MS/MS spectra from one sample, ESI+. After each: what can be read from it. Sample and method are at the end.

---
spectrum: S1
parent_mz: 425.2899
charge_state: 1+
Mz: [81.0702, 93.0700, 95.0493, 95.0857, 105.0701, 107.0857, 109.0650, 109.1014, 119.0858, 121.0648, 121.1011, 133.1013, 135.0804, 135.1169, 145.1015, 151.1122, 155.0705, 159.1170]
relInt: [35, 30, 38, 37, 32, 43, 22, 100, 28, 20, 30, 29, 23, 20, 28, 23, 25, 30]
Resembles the [M+H]+ spectrum of Radiclonic acid (CCC(C)CC(C)CC(CO)CC(C)C=C(C)C=C(CC(C)C(=O)O)C(=O)O, m/z 397.2949); the precursor differs by +CO. Ion C24H41O6+, neutral C24H40O6. The formula is firmer than the structure. RT 9.5 min.
Peak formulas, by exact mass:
81.0702: C6H9+
93.0700: C7H9+
95.0493: C6H7O+
95.0857: C7H11+
105.0701: C8H9+
107.0857: C8H11+
109.0650: C7H9O+
109.1014: C8H13+
119.0858: C9H11+
121.0648: C8H9O+
121.1011: C9H13+
135.0804: C9H11O+
135.1169: C10H15+
151.1122: C10H15O+
159.1170: C12H15+

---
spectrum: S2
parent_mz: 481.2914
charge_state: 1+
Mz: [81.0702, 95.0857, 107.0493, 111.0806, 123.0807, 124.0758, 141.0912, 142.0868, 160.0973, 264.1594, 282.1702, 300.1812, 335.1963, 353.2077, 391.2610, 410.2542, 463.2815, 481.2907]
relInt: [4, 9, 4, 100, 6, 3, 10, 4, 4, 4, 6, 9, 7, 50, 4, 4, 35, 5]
Ion formula C25H41N2O7+; adduct and structure open. RT 8.9 min.
Peak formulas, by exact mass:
95.0857: C7H11+
111.0806: C7H11O+
123.0807: C8H11O+
141.0912: C8H13O2+
142.0868: C7H12NO2+
160.0973: C7H14NO3+
264.1594: C15H22NO3+
282.1702: C15H24NO4+
300.1812: C15H26NO5+
335.1963: C18H27N2O4+
353.2077: C18H29N2O5+
463.2815: C25H39N2O6+ (loss of H2O)
481.2907: precursor

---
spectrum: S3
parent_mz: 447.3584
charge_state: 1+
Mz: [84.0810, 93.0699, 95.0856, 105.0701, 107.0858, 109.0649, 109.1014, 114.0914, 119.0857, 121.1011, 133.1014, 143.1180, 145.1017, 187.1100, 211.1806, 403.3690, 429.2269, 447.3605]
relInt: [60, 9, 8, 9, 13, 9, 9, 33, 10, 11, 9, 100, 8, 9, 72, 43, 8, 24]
C27H47N2O3+; most likely C27H46N2O3 as [M+H]+. No structure assigned. RT 8.6 min.
Peak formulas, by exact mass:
84.0810: C5H10N+
93.0699: C7H9+
95.0856: C7H11+
105.0701: C8H9+
107.0858: C8H11+
109.0649: C7H9O+
109.1014: C8H13+
114.0914: C6H12NO+
119.0857: C9H11+
121.1011: C9H13+
143.1180: C7H15N2O+
211.1806: C12H23N2O+
403.3690: C26H47N2O+ (loss of CO2)
447.3605: precursor

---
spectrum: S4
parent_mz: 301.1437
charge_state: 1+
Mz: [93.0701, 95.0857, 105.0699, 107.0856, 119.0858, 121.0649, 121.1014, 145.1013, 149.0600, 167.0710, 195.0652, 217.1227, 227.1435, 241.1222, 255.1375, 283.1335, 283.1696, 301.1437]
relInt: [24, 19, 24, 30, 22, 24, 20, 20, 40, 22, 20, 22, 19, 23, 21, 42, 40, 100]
Ion formula C18H21O4+; adduct and structure open. RT 8.9 min.
Possible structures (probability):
Laurycolactone A, CC1=CC(=O)C2(C)C1CC(=O)C1(C)C3C(=O)OC(C3C)C(O)C21 as [M+H-H2O]+ 0.06
CC12CCC3C4=C(CCC3C1CCC2=O)C(=O)C1OC1C4=O as [M+H]+ 0.05
other 0.89
Peak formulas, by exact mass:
93.0701: C7H9+
95.0857: C7H11+
105.0699: C8H9+
107.0856: C8H11+
119.0858: C9H11+
121.0649: C8H9O+
121.1014: C9H13+
149.0600: C9H9O2+
167.0710: C9H11O3+
195.0652: C10H11O4+
217.1227: C14H17O2+ (loss of C4H4O2)
227.1435: C16H19O+ (loss of C2H2O3)
241.1222: C16H17O2+ (loss of C2H4O2)
255.1375: C17H19O2+ (loss of CH2O2)
283.1335: C18H19O3+ (loss of H2O)
301.1437: precursor

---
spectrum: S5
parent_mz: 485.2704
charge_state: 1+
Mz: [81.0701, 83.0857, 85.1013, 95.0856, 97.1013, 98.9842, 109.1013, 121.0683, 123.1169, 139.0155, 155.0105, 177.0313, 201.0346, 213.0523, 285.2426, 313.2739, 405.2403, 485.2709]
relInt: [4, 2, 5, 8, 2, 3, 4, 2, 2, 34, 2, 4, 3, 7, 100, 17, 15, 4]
Unknown. RT 9.5 min.

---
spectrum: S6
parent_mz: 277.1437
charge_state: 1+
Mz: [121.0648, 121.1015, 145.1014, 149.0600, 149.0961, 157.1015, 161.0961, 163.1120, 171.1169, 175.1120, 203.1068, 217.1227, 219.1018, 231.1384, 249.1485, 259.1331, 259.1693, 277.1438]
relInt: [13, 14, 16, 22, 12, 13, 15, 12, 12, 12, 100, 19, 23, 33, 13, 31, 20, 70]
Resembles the [M+H-H2O]+ spectrum of artemisinin (CC1CCC2C(C)C(=O)OC3OC4(C)CCC1C32OO4, m/z 265.1434); the precursor differs by +C. That gives C16H21O4+. The scaffold is a hypothesis. RT 9.0 min.
Peak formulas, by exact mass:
121.0648: C8H9O+
121.1015: C9H13+
149.0961: C10H13O+
157.1015: C12H13+
161.0961: C11H13O+
163.1120: C11H15O+
171.1169: C13H15+
175.1120: C12H15O+
203.1068: C13H15O2+ (loss of C3H6O2)
217.1227: C14H17O2+ (loss of C2H4O2)
219.1018: C13H15O3+ (loss of C3H6O)
231.1384: C15H19O2+ (loss of CH2O2)
249.1485: C15H21O3+ (loss of CO)
259.1331: C16H19O3+ (loss of H2O)
277.1438: precursor

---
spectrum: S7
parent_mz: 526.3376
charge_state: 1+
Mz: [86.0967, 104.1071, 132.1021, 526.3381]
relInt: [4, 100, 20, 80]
Ion formula C28H48NO8+; adduct and structure open. RT 8.6 min.
Peak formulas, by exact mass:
104.1071: C5H14NO+
132.1021: C6H14NO2+
526.3381: precursor

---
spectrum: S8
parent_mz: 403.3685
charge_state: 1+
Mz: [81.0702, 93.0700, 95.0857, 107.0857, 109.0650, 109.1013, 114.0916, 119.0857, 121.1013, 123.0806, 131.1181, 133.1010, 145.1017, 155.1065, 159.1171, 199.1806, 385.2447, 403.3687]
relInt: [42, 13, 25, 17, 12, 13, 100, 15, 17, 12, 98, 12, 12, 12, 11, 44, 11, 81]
C26H47N2O+; most likely C26H46N2O as [M+H]+. No structure assigned. RT 9.3 min.
Possible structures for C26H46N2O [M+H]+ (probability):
CC(=O)NCCCCN(CC=C(C)C)CC=C(C)CCC=C(C)CCC=C(C)C (in silico) 0.16
other 0.84
Peak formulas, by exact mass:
81.0702: C6H9+
93.0700: C7H9+
95.0857: C7H11+
107.0857: C8H11+
109.0650: C7H9O+
109.1013: C8H13+
114.0916: C6H12NO+
119.0857: C9H11+
121.1013: C9H13+
123.0806: C8H11O+
131.1181: C6H15N2O+
159.1171: C12H15+
199.1806: C11H23N2O+
403.3687: precursor

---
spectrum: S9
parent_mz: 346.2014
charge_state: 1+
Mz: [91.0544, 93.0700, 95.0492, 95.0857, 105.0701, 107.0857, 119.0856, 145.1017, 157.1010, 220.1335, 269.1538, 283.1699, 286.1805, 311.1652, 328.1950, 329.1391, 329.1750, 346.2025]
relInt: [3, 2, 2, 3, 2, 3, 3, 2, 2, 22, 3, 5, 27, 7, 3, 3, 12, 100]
Ion formula C20H28NO4+; adduct and structure open. RT 8.9 min.
Peak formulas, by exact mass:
91.0544: C7H7+
93.0700: C7H9+
95.0492: C6H7O+
95.0857: C7H11+
105.0701: C8H9+
107.0857: C8H11+
119.0856: C9H11+
157.1010: C12H13+
220.1335: C13H18NO2+
269.1538: C18H21O2+ (loss of C2H7NO2)
283.1699: C19H23O2+ (loss of CH5NO2)
286.1805: C18H24NO2+ (loss of C2H4O2)
311.1652: C20H23O3+ (loss of H2O + NH3)
329.1750: C20H25O4+ (loss of NH3)
346.2025: precursor

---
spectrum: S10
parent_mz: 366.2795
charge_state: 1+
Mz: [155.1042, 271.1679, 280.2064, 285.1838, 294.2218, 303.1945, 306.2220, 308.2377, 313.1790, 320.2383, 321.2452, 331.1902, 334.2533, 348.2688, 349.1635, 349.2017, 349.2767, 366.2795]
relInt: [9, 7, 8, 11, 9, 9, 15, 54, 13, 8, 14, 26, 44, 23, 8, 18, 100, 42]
C25H36NO+; most likely C25H35NO as [M+H]+. No structure assigned. RT 8.7 min.
Possible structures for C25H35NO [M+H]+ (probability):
CC1=C2CC34CCC(C)C2(CC1)C3(C)CC#CCC1CCCC12C[N+]2([O-])C4 (in silico) 0.13
other 0.87
Peak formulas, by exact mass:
280.2064: C20H26N+ (loss of C5H10O)
294.2218: C21H28N+ (loss of C4H8O)
306.2220: C22H28N+ (loss of C3H8O)
308.2377: C22H30N+ (loss of C3H6O)
320.2383: C23H30N+ (loss of C2H6O)
321.2452: C23H31N+•
334.2533: C24H32N+ (loss of CH4O)
348.2688: C25H34N+ (loss of H2O)
349.2767: C25H35N+•
366.2795: precursor

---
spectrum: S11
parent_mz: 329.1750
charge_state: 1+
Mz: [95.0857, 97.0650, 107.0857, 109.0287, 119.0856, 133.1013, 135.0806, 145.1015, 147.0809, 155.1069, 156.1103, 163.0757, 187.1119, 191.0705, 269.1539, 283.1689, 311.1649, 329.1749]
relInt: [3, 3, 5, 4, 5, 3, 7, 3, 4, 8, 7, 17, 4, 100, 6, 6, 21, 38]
Ion formula C20H25O4+; adduct and structure open. RT 9.0 min.
Peak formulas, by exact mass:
107.0857: C8H11+
119.0856: C9H11+
135.0806: C9H11O+
147.0809: C10H11O+
155.1069: C9H15O2+
163.0757: C10H11O2+
187.1119: C13H15O+
191.0705: C11H11O3+
269.1539: C18H21O2+ (loss of C2H4O2)
283.1689: C19H23O2+ (loss of CH2O2)
311.1649: C20H23O3+ (loss of H2O)
329.1749: precursor

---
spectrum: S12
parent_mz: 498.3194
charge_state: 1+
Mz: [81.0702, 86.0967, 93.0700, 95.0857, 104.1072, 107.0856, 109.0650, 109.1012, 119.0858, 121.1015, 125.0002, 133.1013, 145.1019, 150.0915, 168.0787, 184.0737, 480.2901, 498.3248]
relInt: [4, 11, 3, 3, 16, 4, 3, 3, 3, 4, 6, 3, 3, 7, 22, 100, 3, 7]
C23H49NO8P+; most likely C23H48NO8P as [M+H]+. No structure assigned. Class: Glycerophospholipids. RT 9.2 min.
Peak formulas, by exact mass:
86.0967: C5H12N+
104.1072: C5H14NO+
107.0856: C8H11+
125.0002: C2H6O4P+
150.0915: C9H12NO+
168.0787: C5H15NO3P+
184.0737: C5H15NO4P+
498.3248: precursor

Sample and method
Source given for the study: Ocean Environmental Samples
Acquired on: Q Exactive
Sample: method: Q Exactive
Data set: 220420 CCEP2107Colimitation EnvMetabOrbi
